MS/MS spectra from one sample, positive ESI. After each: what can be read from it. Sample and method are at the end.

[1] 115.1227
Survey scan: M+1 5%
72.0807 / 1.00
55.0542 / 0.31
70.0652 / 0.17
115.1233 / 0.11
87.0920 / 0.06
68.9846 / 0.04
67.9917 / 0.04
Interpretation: Ion C6H15N2+, likely [M+H]+ of C6H14N2; structure open. Estimated probability 0.74. Observed at 811 s. Energy setting: 50.
Possible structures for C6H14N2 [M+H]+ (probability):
- 2,4,5-trimethylimidazolidine, CC1NC(C)C(C)N1, p=0.05
- 2-methyl-1,3-diazepane, CC1NCCCCN1, p=0.04
- N'-ethenylbutane-1,4-diamine, C=CNCCCCN, p=0.04
- 2-(aziridin-1-yl)-2-methylpropan-1-amine, CC(C)(CN)N1CC1, p=0.03
- other, p=0.84
Peaks:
- m/z 55.0542 C4H7+ loss of C2H8N2
- m/z 70.0652 C4H8N+ loss of C2H7N
- m/z 72.0807 C4H10N+ loss of C2H5N
- m/z 87.0920 C4H11N2+ loss of C2H4
- m/z 115.1233 C6H15N2+ precursor

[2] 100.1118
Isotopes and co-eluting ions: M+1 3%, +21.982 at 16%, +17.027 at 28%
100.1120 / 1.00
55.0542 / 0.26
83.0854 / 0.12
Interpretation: Composition C6H14N+; not identified further. Estimated probability 1.00. Observed at 811 s. Energy setting: 50.
Peaks:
- m/z 55.0542 C4H7+ loss of C2H7N
- m/z 83.0854 C6H11+ loss of NH3
- m/z 100.1120 C6H14N+ precursor

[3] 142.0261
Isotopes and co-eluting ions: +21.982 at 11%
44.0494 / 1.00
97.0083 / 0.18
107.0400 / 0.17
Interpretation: Composition C2H9NO4P+; not identified further. Estimated probability 0.96. Observed at 811 s. Energy setting: 50.
Peaks:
- m/z 44.0494 C2H6N+ loss of H3PO4

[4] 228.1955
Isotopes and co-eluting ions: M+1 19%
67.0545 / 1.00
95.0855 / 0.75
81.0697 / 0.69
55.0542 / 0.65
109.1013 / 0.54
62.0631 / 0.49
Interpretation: Composition C13H26NO2+; not identified further. Estimated probability 1.00. Observed at 812 s. Energy setting: 50.
Peaks:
- m/z 55.0542 C4H7+
- m/z 67.0545 C5H7+
- m/z 81.0697 C6H9+
- m/z 95.0855 C7H11+
- m/z 109.1013 C8H13+

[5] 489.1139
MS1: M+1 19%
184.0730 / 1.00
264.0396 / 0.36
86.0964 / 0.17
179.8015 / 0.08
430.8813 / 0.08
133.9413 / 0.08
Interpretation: Composition C14H27N4O11P2+; not identified further. Estimated probability 0.96. Observed at 812 s. Energy setting: 50.
Peaks:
- m/z 86.0964 C5H12N+
- m/z 184.0730 C5H15NO4P+

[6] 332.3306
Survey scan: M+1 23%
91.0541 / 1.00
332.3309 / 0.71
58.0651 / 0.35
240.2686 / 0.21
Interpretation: Composition C23H42N+; not identified further. Class: Benzene and substituted derivatives. Estimated probability 1.00. Observed at 812 s. Energy setting: 50.
Peaks:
- m/z 58.0651 C3H8N+
- m/z 91.0541 C7H7+
- m/z 240.2686 C16H34N+ loss of C7H8
- m/z 332.3309 C23H42N+ precursor

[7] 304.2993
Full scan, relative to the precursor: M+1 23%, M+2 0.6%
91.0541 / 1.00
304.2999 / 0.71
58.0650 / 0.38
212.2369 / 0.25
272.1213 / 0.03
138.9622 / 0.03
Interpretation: Benzododecinium, CCCCCCCCCCCC[N+](C)(C)Cc1ccccc1 or a close isomer (C21H38N, [M]+). Class: Benzene and substituted derivatives. Estimated probability 0.97. Observed at 813 s. Energy setting: 50.
Possible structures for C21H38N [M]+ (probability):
- Benzododecinium, CCCCCCCCCCCC[N+](C)(C)Cc1ccccc1, p=0.97
- other, p=0.03
Peaks:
- m/z 58.0650 C3H8N+
- m/z 91.0541 C7H7+
- m/z 212.2369 C14H30N+ loss of C7H8
- m/z 304.2999 C21H38N+ precursor

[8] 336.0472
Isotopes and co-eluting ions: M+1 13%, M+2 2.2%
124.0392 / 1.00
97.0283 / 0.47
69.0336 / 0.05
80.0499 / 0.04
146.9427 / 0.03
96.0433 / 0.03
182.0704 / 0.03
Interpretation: Best structure, with high confidence: nicotinate mononucleotide, O=C([O-])c1ccc[n+](C2OC(COP(=O)(O)O)C(O)C2O)c1 (C11H14NO9P, [M+H]+). Estimated probability 0.95. Observed at 813 s. Energy setting: 50.
Possible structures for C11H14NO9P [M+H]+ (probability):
- nicotinate mononucleotide, O=C([O-])c1ccc[n+](C2OC(COP(=O)(O)O)C(O)C2O)c1, p=0.95
- other, p=0.05
Peaks:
- m/z 69.0336 C4H5O+
- m/z 97.0283 C5H5O2+
- m/z 124.0392 C6H6NO2+ (piece *[n+]1cccc(C(=O)[O-])c1)

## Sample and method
Mass spectrometer: Thermo Orbitrap Exploris 240
This injection: run type: pooled QC; chromatography: HILIC; Atlantis Premier BEH Z-HILIC (100 x 2.1mm, 1.7um); material: Red blood cells
Data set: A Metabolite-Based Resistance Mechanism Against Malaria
